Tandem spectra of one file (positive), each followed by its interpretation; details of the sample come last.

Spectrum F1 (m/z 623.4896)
strong (>30%): 67.055 81.070 [C6H9+] 83.086 [C6H11+] 93.070 [C7H9+] 95.086 [C7H11+] 105.070 [C8H9+] 107.086 [C8H11+] 109.102 [C8H13+] 119.086 [C9H11+] 121.101 [C9H13+] 131.086 [C10H11+] 133.101 [C10H13+] 135.117 [C10H15+] 145.101 [C11H13+] 211.205 [C14H27O+]
medium (5-30%): 69.070 147.117 [C11H15+] 249.222 [C17H29O+]
C37H66O7, [M+H]+: Uvarigrandin A or an isomer (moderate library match). CCCCCCCCCCC(O)C1CCC(C2CCC(C(O)CCCCCCCCCC(O)CCC3=CC(C)OC3=O)O2)O1 Could also be Bullacin B. Compound class: Lipids and lipid-like molecules > Fatty Acyls. tR 454 s.

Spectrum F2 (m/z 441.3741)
strong (>30%): 69.071 [C5H9+] 81.071 [C6H9+] 93.071 [C7H9+] 95.086 [C7H11+] 105.071 [C8H9+] 107.086 [C8H11+] 109.102 [C8H13+] 119.086 [C9H11+] 121.102 [C9H13+] 123.117 [C9H15+] 133.102 [C10H13+] 135.117 [C10H15+] 137.133 147.117 [C11H15+] 161.133 [C12H17+] 191.180
medium (5-30%): 149.133 [C11H17+] 203.180
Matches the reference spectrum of Protopanaxatriol. Formula C30H52O4, ion [M+H-2H2O]+, structure CC(C)=CCCC(C)(O)C1CCC2(C)C1C(O)CC1C3(C)CCC(O)C(C)(C)C3C(O)CC12C. tR 457 s.

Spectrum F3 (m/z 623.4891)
strong (>30%): 67.055 69.071 81.070 [C6H9+] 83.086 [C6H11+] 93.070 [C7H9+] 95.086 [C7H11+] 105.070 [C8H9+] 107.086 [C8H11+] 109.101 [C8H13+] 119.086 [C9H11+] 121.101 [C9H13+] 131.086 [C10H11+] 133.101 [C10H13+] 135.117 [C10H15+] 145.101 [C11H13+] 211.206 [C14H27O+]
medium (5-30%): 57.071 123.117 [C9H15+]
Tentative: Uvarigrandin A (C37H66O7, [M+H]+), CCCCCCCCCCC(O)C1CCC(C2CCC(C(O)CCCCCCCCCC(O)CCC3=CC(C)OC3=O)O2)O1, or a close isomer. Branching and double-bond position are not determined by this spectrum. Belongs to Lipids and lipid-like molecules / Fatty Acyls. tR 460 s.

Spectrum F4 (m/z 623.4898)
strong (>30%): 67.055 69.071 81.071 [C6H9+] 83.086 [C6H11+] 93.070 [C7H9+] 95.086 [C7H11+] 105.070 [C8H9+] 107.086 [C8H11+] 109.102 [C8H13+] 119.086 [C9H11+] 121.102 [C9H13+] 131.086 [C10H11+] 133.101 [C10H13+] 135.117 [C10H15+] 145.101 [C11H13+] 211.206 [C14H27O+]
medium (5-30%): 57.071 123.117 [C9H15+]
Formula C37H66O7, ion [M+H]+. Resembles Uvarigrandin A (CCCCCCCCCCC(O)C1CCC(C2CCC(C(O)CCCCCCCCCC(O)CCC3=CC(C)OC3=O)O2)O1) but not peak for peak; possibly an isomer. Branching and double-bond position are not determined by this spectrum. Compound class: Lipids and lipid-like molecules / Fatty Acyls. tR 464 s.

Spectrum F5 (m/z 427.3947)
strong (>30%): 69.071 [C5H9+] 81.071 [C6H9+] 83.086 95.086 [C7H11+] 107.086 [C8H11+] 109.102 [C8H13+] 121.102 [C9H13+] 123.117 [C9H15+] 135.117 [C10H15+] 149.133 [C11H17+] 165.091 191.180 [C14H23+]
medium (5-30%): 93.071 [C7H9+] 119.086 147.117 [C11H15+] 161.133 [C12H17+] 163.148 179.143
C30H50O, [M+H]+: lanosterol or an isomer (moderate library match). C1(O)CCC2(C)C3=C(CCC2C1(C)C)C1(C)CCC(C(C)CCC=C(C)C)C1(C)CC3. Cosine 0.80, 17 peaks. tR 465 s.

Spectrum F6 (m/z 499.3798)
strong (>30%): 189.164 [C14H21+] 191.180 [C14H23+] 203.180 [C15H23+]
medium (5-30%): 81.071 [C6H9+] 93.071 [C7H9+] 95.086 [C7H11+] 107.086 [C8H11+] 109.102 [C8H13+] 119.086 [C9H11+] 121.102 [C9H13+] 133.102 [C10H13+] 135.118 [C10H15+] 147.117 [C11H15+] 149.133 [C11H17+] 163.149 [C12H19+] 175.149 [C13H19+] 192.184 205.196 [C15H25+]
Level 2: Ursolic acid 3-acetate | C32H50O4 | [M+H]+ | CC(=O)OC1CCC2(C)C(CCC3(C)C2CC=C2C4C(C)C(C)CCC4(C(=O)O)CCC23C)C1(C)C Alternative with the same formula: Oleanolic acid 3-acetate (CC(=O)OC1CCC2(C)C(CCC3(C)C2CC=C2C4CC(C)(C)CCC4(C(=O)O)CCC23C)C1(C)C). tR 467 s.

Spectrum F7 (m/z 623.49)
strong (>30%): 57.071 67.055 69.071 81.071 [C6H9+] 83.086 [C6H11+] 93.070 [C7H9+] 95.086 [C7H11+] 105.070 [C8H9+] 107.086 [C8H11+] 109.102 [C8H13+] 119.086 [C9H11+] 121.102 [C9H13+] 123.117 [C9H15+] 131.086 [C10H11+] 133.102 [C10H13+] 135.117 [C10H15+] 145.102 [C11H13+] 239.237
Formula C37H66O7, ion [M+H]+. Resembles Uvarigrandin A (CCCCCCCCCCC(O)C1CCC(C2CCC(C(O)CCCCCCCCCC(O)CCC3=CC(C)OC3=O)O2)O1) but not peak for peak; possibly an isomer. Branching and double-bond position are not determined by this spectrum. Class: Lipids and lipid-like molecules / Fatty Acyls. tR 469 s.

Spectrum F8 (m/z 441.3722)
strong (>30%): 57.071 [C4H9+] 59.050 69.071 [C5H9+] 81.070 [C6H9+] 83.086 [C6H11+] 93.070 [C7H9+] 95.086 [C7H11+] 105.070 [C8H9+] 107.086 [C8H11+] 109.101 [C8H13+] 119.086 [C9H11+] 121.101 [C9H13+] 133.101 [C10H13+] 135.117 [C10H15+] 147.117 [C11H15+] 149.132 [C11H17+] 161.133 [C12H17+] 191.180
[M+H-2H2O]+, C30H52O4, CC(C)=CCCC(C)(O)C1CCC2(C)C1C(O)CC1C3(C)CCC(O)C(C)(C)C3C(O)CC12C, Protopanaxatriol [level 2]. tR 476 s.

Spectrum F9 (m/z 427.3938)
strong (>30%): 81.070 [C6H9+] 95.086 [C7H11+] 109.101 [C8H13+] 121.101 [C9H13+] 123.117 [C9H15+] 135.117 [C10H15+]
medium (5-30%): 69.070 [C5H9+] 93.070 [C7H9+] 107.086 [C8H11+] 111.117 133.101 [C10H13+] 137.133 [C10H17+] 147.117 [C11H15+] 149.132 [C11H17+] 163.148 177.164 191.179 [C14H23+] 205.195
Level 3: C30H50O | [M+H]+ | lanosterol or isomer | CC(C)=CCCC(C)C1CCC2(C)C3=C(CCC12C)C1(C)CCC(O)C(C)(C)C1CC3. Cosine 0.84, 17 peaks. tR 612 s.

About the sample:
Organism or sample type: Euphorbiaceae
Instrument: Q-Exactive Plus
Preparation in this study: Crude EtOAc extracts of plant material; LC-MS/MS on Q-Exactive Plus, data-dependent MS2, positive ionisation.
Setting: New Caledonia
Extract: ethyl acetate
Material: plant crude extract
Method: Q-Exactive Plus, ddMS2, positive mode
Project: New Caledonian Euphorbiaceae part2
Accession: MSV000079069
